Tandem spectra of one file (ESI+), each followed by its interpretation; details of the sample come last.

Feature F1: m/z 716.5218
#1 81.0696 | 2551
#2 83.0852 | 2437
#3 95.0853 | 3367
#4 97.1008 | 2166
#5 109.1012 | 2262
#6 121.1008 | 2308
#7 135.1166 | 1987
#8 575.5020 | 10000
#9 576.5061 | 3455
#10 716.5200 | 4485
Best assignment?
phosphatidylethanolamine; PE 34:2; C39H74NO8P; [M+H]+. Elutes at 930 s.
Peak assignments: 716.5200 C39H75NO8P+ (precursor); 575.5020 C37H67O4+; 135.1166 C10H15+; 121.1008 C9H13+; 109.1012 C8H13+; 97.1008 C7H13+; 95.0853 C7H11+; 83.0852 C6H11+; 81.0696 C6H9+

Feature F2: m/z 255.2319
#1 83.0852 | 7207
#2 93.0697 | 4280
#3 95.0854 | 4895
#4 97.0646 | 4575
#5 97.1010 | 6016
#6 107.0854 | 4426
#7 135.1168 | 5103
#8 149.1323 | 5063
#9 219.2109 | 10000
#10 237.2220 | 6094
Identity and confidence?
Ion formula C16H31O2+; adduct and structure open. Elutes at 931 s.
Peak assignments: 237.2220 C16H29O+ (loss of H2O); 219.2109 C16H27+ (loss of 2 H2O); 135.1168 C10H15+; 107.0854 C8H11+; 97.1010 C7H13+; 97.0646 C6H9O+; 95.0854 C7H11+; 93.0697 C7H9+; 83.0852 C6H11+

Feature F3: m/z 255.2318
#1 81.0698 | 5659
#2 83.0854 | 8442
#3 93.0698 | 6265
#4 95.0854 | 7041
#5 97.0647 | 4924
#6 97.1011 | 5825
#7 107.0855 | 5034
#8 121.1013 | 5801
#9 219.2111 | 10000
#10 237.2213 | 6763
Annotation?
Ion formula C16H31O2+; adduct and structure open. Elutes at 933 s.
Peak assignments: 237.2213 C16H29O+ (loss of H2O); 219.2111 C16H27+ (loss of 2 H2O); 121.1013 C9H13+; 107.0855 C8H11+; 97.1011 C7H13+; 97.0647 C6H9O+; 95.0854 C7H11+; 93.0698 C7H9+; 83.0854 C6H11+; 81.0698 C6H9+

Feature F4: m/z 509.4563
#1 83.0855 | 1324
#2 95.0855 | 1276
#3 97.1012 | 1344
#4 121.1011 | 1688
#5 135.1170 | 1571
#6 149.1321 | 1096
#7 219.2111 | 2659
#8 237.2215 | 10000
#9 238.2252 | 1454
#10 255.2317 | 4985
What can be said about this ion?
Ion formula C32H61O4+; adduct and structure open. Elutes at 933 s.
Peak assignments: 255.2317 C16H31O2+; 237.2215 C16H29O+; 219.2111 C16H27+; 149.1321 C11H17+; 135.1170 C10H15+; 121.1011 C9H13+; 97.1012 C7H13+; 95.0855 C7H11+; 83.0855 C6H11+

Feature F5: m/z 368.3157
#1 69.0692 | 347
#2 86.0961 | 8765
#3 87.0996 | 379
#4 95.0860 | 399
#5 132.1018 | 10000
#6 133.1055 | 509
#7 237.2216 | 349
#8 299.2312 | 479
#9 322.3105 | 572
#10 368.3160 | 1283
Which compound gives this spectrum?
Ion formula C22H42NO3+; adduct and structure open. Elutes at 935 s.
Peak assignments: 368.3160 C22H42NO3+ (precursor); 322.3105 C21H40NO+ (loss of CH2O2); 132.1018 C6H14NO2+; 86.0961 C5H12N+

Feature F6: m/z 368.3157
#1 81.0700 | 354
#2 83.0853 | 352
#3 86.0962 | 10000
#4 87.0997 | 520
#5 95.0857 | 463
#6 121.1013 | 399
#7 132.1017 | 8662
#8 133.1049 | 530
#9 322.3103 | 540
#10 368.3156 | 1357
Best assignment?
Ion formula C22H42NO3+; adduct and structure open. Class: Carboxylic acids and derivatives. Elutes at 936 s.
Peak assignments: 368.3156 C22H42NO3+ (precursor); 322.3103 C21H40NO+ (loss of CH2O2); 132.1017 C6H14NO2+; 95.0857 C7H11+; 86.0962 C5H12N+

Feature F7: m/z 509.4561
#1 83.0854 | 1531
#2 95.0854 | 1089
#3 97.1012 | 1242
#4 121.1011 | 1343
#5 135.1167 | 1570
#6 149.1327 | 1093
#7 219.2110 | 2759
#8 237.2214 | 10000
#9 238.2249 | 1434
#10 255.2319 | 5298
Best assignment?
Ion formula C32H61O4+; adduct and structure open. Elutes at 936 s.
Peak assignments: 255.2319 C16H31O2+; 237.2214 C16H29O+; 219.2110 C16H27+; 149.1327 C11H17+; 135.1167 C10H15+; 121.1011 C9H13+; 97.1012 C7H13+; 95.0854 C7H11+; 83.0854 C6H11+

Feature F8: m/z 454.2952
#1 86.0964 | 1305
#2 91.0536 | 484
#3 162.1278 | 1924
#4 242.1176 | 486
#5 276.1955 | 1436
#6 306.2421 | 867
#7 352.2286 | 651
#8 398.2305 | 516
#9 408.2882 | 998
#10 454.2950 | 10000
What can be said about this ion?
Ion formula C28H40NO4+; adduct and structure open. Elutes at 936 s.
Peak assignments: 454.2950 C28H40NO4+ (precursor); 408.2882 C27H38NO2+ (loss of CH2O2); 398.2305 C24H32NO4+ (loss of C4H8); 352.2286 C23H30NO2+; 306.2421 C19H32NO2+; 276.1955 C17H26NO2+; 242.1176 C15H16NO2+; 162.1278 C11H16N+; 91.0536 C7H7+; 86.0964 C5H12N+

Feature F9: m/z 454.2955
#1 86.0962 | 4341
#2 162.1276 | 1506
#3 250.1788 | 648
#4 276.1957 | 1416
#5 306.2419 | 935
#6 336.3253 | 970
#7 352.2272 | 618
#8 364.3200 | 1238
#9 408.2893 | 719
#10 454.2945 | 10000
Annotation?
Ion formula C28H40NO4+; adduct and structure open. Elutes at 938 s.
Peak assignments: 454.2945 C28H40NO4+ (precursor); 408.2893 C27H38NO2+ (loss of CH2O2); 352.2272 C23H30NO2+; 306.2419 C19H32NO2+; 276.1957 C17H26NO2+; 250.1788 C15H24NO2+; 162.1276 C11H16N+; 86.0962 C5H12N+

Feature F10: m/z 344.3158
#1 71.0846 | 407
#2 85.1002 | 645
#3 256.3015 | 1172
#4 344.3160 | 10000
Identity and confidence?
Ion formula C20H42NO3+; adduct and structure open. Elutes at 940 s.
Peak assignments: 344.3160 C20H42NO3+ (precursor); 256.3015 C17H38N+ (loss of C3H4O3); 85.1002 C6H13+; 71.0846 C5H11+

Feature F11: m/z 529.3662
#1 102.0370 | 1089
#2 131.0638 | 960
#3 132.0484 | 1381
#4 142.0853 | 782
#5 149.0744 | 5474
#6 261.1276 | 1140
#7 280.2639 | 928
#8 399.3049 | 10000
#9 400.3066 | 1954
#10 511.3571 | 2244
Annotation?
Ion C28H53N2O5S+, likely [M+H]+ of C28H52N2O5S; structure open. Class: Fatty Acyls. Elutes at 940 s.
Possible structures for C28H52N2O5S [M+H]+ (probability): CCCCCCC=CCCCCCCCCC(=O)SCCNC(=O)CCNC(=O)C(O)C(C)(C)CO (in silico) (0.12); not listed (0.88)
Peak assignments: 511.3571 C28H51N2O4S+ (loss of H2O); 399.3049 C22H43N2O2S+; 280.2639 C18H34NO+; 149.0744 C5H13N2OS+; 142.0853 C7H12NO2+; 132.0484 C5H10NOS+; 131.0638 C5H11N2S+; 102.0370 C4H8NS+

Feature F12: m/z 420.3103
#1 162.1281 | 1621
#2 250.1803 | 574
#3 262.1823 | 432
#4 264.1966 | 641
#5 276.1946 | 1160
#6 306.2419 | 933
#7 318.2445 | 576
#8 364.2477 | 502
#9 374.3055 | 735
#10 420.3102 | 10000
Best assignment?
Ion formula C25H42NO4+; adduct and structure open. Elutes at 940 s.
Peak assignments: 420.3102 C25H42NO4+ (precursor); 374.3055 C24H40NO2+ (loss of CH2O2); 364.2477 C21H34NO4+ (loss of C4H8); 318.2445 C20H32NO2+; 306.2419 C19H32NO2+; 276.1946 C17H26NO2+; 264.1966 C16H26NO2+; 250.1803 C15H24NO2+; 162.1281 C11H16N+

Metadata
Source: Pseudoalteromonas
MS platform: impact II
Material: bacterial culture from coral isolate
Extract: dried (lyophilized) material
